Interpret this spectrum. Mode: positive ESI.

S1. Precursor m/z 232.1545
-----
	[232.1526,207] "C11H22NO4+ precursor"
	[215.0885,253]
	[215.0575,486]
	[205.0401,175]
	[203.0591,203]
	[197.0808,183]
	[197.0490,134]
	[187.0757,313]
	[187.0276,316]
	[186.1489,1000] "C10H20NO2+"
	[185.0483,183]
	[179.1065,111] "C11H15O2+"
	[169.0859,126] "C9H13O3+"
	[159.0663,197] "C7H11O4+"
	[155.0704,111] "C8H11O3+"
	[141.0547,116]
	[140.1069,287] "C8H14NO+"
	[137.0599,134] "C8H9O2+"
	[124.1123,104] "C8H14N+"
	[113.0599,196] "C6H9O2+"
	[111.0805,104] "C7H11O+"
	[109.0648,116] "C7H9O+"
	[97.0649,262] "C6H9O+"
	[95.0857,109] "C7H11+"
	[95.0490,206] "C6H7O+"
	[86.0965,280] "C5H12N+"
	[84.9599,272]
	[81.0702,162] "C6H9+"
-----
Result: The ion is C11H22NO4+. Class: Carboxylic acids and derivatives. Retention time: 46 s.

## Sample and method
Source: Homo sapiens
MS platform: Q Exactive
Material: arm skin swab
Extract: ethanol-water (9:1)
Method: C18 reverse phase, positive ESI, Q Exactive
